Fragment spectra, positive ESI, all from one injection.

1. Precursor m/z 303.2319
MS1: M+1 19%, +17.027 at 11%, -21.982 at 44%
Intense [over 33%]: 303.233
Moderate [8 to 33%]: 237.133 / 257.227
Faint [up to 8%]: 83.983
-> The ion is C20H31O2+. RT = 4.7 min CE 23.
Peaks:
- 257.227 C19H29+ (CH2O2 lost)
- 303.233 C20H31O2+ precursor

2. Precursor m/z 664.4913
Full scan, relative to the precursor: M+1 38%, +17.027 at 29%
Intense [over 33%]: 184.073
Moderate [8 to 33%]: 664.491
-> C35H71NO8P+; most likely C35H70NO8P as [M+H]+. No structure assigned. RT = 6.2 min CE 23.
Peaks:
- 184.073 C5H15NO4P+
- 664.491 C35H71NO8P+ precursor

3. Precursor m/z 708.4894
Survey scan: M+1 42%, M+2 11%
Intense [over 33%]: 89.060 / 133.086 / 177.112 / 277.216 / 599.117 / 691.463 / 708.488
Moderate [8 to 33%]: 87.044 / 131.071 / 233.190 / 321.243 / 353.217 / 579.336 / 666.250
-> C36H70NO12+; most likely C36H66O12 as [M+NH4]+. No structure assigned. RT = 3.2 min CE 23.
Peaks:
- 87.044 C4H7O2+
- 89.060 C4H9O2+
- 131.071 C6H11O3+
- 133.086 C6H13O3+
- 177.112 C8H17O4+
- 233.190 C16H25O+
- 277.216 C18H29O2+
- 321.243 C20H33O3+
- 353.217 C16H33O8+
- 579.336 C28H51O12+ (C8H19N lost)
- 691.463 C36H67O12+ (NH3 lost)
- 708.488 C36H70NO12+ precursor
Candidates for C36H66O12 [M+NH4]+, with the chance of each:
- 0.51 Octoxynol-11, CC(C)(C)CC(C)(C)c1ccc(OCCOCCOCCOCCOCCOCCOCCOCCOCCOCCOCCO)cc1
- 0.11 CCCCCCCCc1ccc(OCCOCCOCCOCCOCCOCCOCCOCCOCCOCCOCCO)cc1
- 0.38 something else

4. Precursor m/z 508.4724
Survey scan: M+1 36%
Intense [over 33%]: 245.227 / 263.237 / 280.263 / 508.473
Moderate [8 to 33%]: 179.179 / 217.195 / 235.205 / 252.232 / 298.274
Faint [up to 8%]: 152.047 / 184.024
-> Tentative composition C32H62NO3+. RT = 6.2 min CE 23.
Peaks:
- 179.179 C13H23+
- 217.195 C16H25+
- 235.205 C16H27O+
- 245.227 C18H29+
- 252.232 C16H30NO+
- 263.237 C18H31O+
- 280.263 C18H34NO+
- 298.274 C18H36NO2+
- 508.473 C32H62NO3+ precursor

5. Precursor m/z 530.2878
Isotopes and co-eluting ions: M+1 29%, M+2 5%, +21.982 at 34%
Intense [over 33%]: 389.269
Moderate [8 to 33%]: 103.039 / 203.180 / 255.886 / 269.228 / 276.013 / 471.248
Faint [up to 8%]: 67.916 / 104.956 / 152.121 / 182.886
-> The ion is C26H45NO8P+. RT = 4.4 min CE 23.
Peaks:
- 103.039 C4H7O3+
- 203.180 C15H23+
- 389.269 C24H37O4+ (C2H8NO4P lost)

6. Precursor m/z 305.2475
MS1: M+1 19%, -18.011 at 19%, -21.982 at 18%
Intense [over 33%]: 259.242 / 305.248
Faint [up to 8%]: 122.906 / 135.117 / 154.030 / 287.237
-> C20H33O2+; most likely C20H32O2 as [M+H]+. No structure assigned. RT = 5.1 min CE 23.
Peaks:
- 135.117 C10H15+ (C10H18O2 lost)
- 259.242 C19H31+ (CH2O2 lost)
- 287.237 C20H31O+ (H2O lost)
- 305.248 C20H33O2+ precursor
Candidates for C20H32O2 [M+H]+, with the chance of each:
- 0.28 8-Abietenic acid, CC(C)C1CCC2=C(CCC3C(C)(C(=O)O)CCCC23C)C1
- 0.16 8(14)-Abietenic acid, CC(C)C1C=C2CCC3C(C)(C(=O)O)CCCC3(C)C2CC1
- 0.13 Dihydroisopimaric acid, CCC1(C)CCC2C(=CCC3C(C)(C(=O)O)CCCC23C)C1
- 0.43 something else

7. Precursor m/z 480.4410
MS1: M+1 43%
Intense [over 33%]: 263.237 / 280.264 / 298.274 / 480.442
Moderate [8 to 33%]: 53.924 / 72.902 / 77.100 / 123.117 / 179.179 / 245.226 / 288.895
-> The ion is C30H58NO3+. RT = 5.8 min CE 23.
Peaks:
- 123.117 C9H15+
- 179.179 C13H23+
- 245.226 C18H29+
- 263.237 C18H31O+
- 280.264 C18H34NO+
- 298.274 C18H36NO2+ (C12H22O lost)
- 480.442 C30H58NO3+ precursor

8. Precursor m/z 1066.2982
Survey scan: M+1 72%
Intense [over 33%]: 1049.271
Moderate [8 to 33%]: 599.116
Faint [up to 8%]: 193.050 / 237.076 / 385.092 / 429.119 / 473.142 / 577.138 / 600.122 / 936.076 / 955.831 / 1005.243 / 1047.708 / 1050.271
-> Unassigned. RT = 2.9 min CE 23.

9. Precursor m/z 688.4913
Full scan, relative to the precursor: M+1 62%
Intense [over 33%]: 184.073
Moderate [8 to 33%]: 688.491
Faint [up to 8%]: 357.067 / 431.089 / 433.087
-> The ion is C37H71NO8P+. RT = 6.2 min CE 23.
Peaks:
- 184.073 C5H15NO4P+
- 688.491 C37H71NO8P+ precursor

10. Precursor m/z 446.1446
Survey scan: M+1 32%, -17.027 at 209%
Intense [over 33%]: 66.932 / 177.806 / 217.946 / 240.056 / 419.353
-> No annotation. RT = 2.9 min CE 23.

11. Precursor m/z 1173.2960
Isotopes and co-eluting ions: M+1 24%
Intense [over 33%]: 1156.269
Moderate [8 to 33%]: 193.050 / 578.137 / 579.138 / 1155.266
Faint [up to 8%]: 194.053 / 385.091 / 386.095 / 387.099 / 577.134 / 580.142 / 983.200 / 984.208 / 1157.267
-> No annotation. RT = 4.3 min CE 23.

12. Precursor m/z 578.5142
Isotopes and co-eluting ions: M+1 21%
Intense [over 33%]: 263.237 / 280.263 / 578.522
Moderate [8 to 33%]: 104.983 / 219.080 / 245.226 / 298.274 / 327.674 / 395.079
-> Tentative composition C36H68NO4+. RT = 5.9 min CE 23.
Peaks:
- 245.226 C18H29+
- 263.237 C18H31O+
- 280.263 C18H34NO+
- 298.274 C18H36NO2+

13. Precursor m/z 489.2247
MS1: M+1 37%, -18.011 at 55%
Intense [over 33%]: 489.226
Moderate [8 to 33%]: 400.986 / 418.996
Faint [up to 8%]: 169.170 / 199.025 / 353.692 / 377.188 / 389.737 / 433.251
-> No confident match or formula. RT = 5.5 min CE 23.

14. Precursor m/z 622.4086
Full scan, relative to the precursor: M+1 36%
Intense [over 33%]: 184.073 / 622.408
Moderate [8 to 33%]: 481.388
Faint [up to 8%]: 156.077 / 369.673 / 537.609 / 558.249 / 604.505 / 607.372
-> The ion is C31H61NO9P+. RT = 5.3 min CE 23.
Peaks:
- 184.073 C5H15NO4P+
- 481.388 C29H53O5+ (C2H8NO4P lost)
- 622.408 C31H61NO9P+ precursor

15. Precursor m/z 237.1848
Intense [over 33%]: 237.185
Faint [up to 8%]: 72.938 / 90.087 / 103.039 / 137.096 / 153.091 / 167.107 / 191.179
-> The ion is C15H25O2+. RT = 2.9 min CE 23.
Peaks:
- 137.096 C9H13O+ (C6H12O lost)
- 153.091 C9H13O2+ (C6H12 lost)
- 167.107 C10H15O2+ (C5H10 lost)
- 191.179 C14H23+ (CH2O2 lost)
- 237.185 C15H25O2+ precursor
Candidates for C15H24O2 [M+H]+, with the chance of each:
- 0.20 1-O-Hexyl-2,3,5-trimethylhydroquinone, CCCCCCOc1cc(C)c(O)c(C)c1C
- 0.80 something else

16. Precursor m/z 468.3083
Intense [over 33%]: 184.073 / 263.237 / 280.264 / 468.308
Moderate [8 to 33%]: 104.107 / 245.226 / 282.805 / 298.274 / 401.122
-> The ion is C22H47NO7P+. RT = 3.3 min CE 23.
Peaks:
- 104.107 C5H14NO+
- 184.073 C5H15NO4P+
- 245.226 C18H29+
- 280.264 C18H34NO+ (C4H13O6P lost)
- 298.274 C18H36NO2+ (C4H11O5P lost)
- 468.308 C22H47NO7P+ precursor

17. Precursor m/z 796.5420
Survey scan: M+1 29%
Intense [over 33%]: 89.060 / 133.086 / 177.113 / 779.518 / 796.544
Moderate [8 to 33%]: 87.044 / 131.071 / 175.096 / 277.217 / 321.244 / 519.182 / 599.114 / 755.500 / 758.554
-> The ion is C40H78NO14+. RT = 3.4 min CE 23.
Peaks:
- 87.044 C4H7O2+
- 89.060 C4H9O2+
- 131.071 C6H11O3+
- 133.086 C6H13O3+
- 175.096 C8H15O4+
- 177.113 C8H17O4+
- 277.217 C18H29O2+
- 321.244 C23H31N+•
- 796.544 C40H78NO14+ precursor

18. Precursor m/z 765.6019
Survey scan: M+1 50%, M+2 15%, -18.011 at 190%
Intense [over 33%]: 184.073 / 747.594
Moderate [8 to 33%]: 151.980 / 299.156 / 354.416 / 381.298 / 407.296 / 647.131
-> No confident match or formula. RT = 5.7 min CE 23.

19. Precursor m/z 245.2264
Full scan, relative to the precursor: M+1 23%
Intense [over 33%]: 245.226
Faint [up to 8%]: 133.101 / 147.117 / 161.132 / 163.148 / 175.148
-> The ion is C18H29+. Possibly formed in the source. RT = 4.0 min CE 23.
Peaks:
- 133.101 C10H13+ (C8H16 lost)
- 147.117 C11H15+ (C7H14 lost)
- 161.132 C12H17+ (C6H12 lost)
- 163.148 C12H19+ (C6H10 lost)
- 175.148 C13H19+ (C5H10 lost)
- 245.226 C18H29+ precursor

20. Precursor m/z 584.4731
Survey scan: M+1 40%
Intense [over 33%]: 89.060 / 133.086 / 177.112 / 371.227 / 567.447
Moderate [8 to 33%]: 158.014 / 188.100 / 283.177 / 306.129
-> The ion is C30H66NO9+. RT = 5.0 min CE 23.
Peaks:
- 89.060 C4H9O2+
- 133.086 C6H13O3+
- 177.112 C8H17O4+
- 283.177 C15H25NO4+•
- 371.227 C16H35O9+
- 567.447 C30H63O9+ (NH3 lost)

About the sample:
Organism: Homo sapiens
Instrument: Thermo Orbitrap Exploris 240
Time: 48 hours post infection
Material: cultured fibroblast cells
Strain: HFF-hTERT fibroblasts
Treatment: mock infection
This injection: infection status: Uninfected; chromatography: Reversed phase; Phenomenex Kinetex C18 (100 x 2.1mm,2.6um)
Study: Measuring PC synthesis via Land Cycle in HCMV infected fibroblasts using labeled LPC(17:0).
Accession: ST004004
